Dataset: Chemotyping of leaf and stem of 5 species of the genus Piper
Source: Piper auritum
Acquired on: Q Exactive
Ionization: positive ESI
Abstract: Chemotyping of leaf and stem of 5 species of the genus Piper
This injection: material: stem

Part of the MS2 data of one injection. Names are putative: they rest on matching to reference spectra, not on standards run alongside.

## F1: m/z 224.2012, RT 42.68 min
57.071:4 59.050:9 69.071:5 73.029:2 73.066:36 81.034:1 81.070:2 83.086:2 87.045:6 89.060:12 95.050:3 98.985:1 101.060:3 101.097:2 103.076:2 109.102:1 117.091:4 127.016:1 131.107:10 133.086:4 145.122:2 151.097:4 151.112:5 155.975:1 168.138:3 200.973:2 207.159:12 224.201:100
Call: Ion formula C14H26NO+; adduct and structure open. Estimated probability 1.00.
Peak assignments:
57.071: C4H9+
59.050: C3H7O+
69.071: C5H9+
73.066: C4H9O+
81.070: C6H9+
83.086: C6H11+
95.050: C6H7O+
101.097: C6H13O+
151.112: C10H15O+
168.138: C10H18NO+
224.201: C14H26NO+ precursor

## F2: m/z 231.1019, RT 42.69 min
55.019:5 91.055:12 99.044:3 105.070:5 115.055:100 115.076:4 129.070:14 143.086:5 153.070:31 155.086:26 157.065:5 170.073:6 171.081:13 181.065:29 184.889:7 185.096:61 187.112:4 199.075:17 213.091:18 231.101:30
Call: Neutral formula C14H14O3 ([M+H]+); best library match Kawain, SMILES C1C(OC)=CC(=O)OC1C=Cc1ccccc1. Class: Phenylpropanoids and polyketides > Kavalactones.
Peak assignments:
55.019: C3H3O+
91.055: C7H7+ benzyl/tropylium
99.044: C5H7O2+
115.055: C9H7+
129.070: C10H9+
143.086: C11H11+
153.070: C12H9+
155.086: C12H11+
157.065: C11H9O+
171.081: C12H11O+
181.065: C13H9O+
185.096: C13H13O+
187.112: C13H15O+
199.075: C13H11O2+
213.091: C14H13O2+
231.101: C14H15O3+ precursor

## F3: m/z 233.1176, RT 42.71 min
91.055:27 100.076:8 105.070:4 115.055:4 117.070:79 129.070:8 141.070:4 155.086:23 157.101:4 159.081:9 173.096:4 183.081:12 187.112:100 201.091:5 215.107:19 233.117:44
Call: Putatively Dihydrokavain (C14H16O3, [M+H]+): COC1=CC(=O)OC(CCc2ccccc2)C1 No standard was run, so an isomer is possible. (Phenylpropanoids and polyketides > Kavalactones).
Peak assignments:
91.055: C7H7+ benzyl/tropylium
105.070: C8H9+ from *CCc1ccccc1
115.055: C9H7+
117.070: C9H9+
129.070: C10H9+
141.070: C11H9+
155.086: C12H11+
157.101: C12H13+
159.081: C11H11O+
173.096: C12H13O+
183.081: C13H11O+
187.112: C13H15O+
201.091: C13H13O2+
215.107: C14H15O2+
233.117: C14H17O3+ precursor

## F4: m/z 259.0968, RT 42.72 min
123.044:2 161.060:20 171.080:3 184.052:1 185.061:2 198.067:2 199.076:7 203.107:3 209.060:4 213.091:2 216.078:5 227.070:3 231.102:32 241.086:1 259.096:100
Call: [M+H]+, C15H14O4, COc1ccc(C=Cc2cc(OC)cc(=O)o2)cc1, Yangonin [level 2]. Compound class: Phenylpropanoids and polyketides > Kavalactones.
Peak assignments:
123.044: C7H7O2+
161.060: C10H9O2+
171.080: C12H11O+
185.061: C12H9O2+
199.076: C13H11O2+
203.107: C13H15O2+
209.060: C14H9O2+
213.091: C14H13O2+
216.078: C13H12O3+•
227.070: C14H11O3+
231.102: C14H15O3+
241.086: C15H13O3+
259.096: C15H15O4+ precursor

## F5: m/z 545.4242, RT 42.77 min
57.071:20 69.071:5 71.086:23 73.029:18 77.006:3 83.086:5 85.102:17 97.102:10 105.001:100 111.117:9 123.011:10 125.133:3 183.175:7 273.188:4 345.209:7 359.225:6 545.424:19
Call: C31H61O5S+; most likely C31H60O5S as [M+H]+. No structure assigned. Likely class: Carboxylic acids and derivatives. Estimated probability 0.96.
Peak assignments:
57.071: C4H9+
69.071: C5H9+
71.086: C5H11+
73.029: C3H5O2+
83.086: C6H11+
85.102: C6H13+
97.102: C7H13+
105.001: C3H5O2S+
111.117: C8H15+
123.011: C3H7O3S+
183.175: C12H23O+
345.209: C18H33O4S+
359.225: C19H35O4S+
545.424: C31H61O5S+ precursor
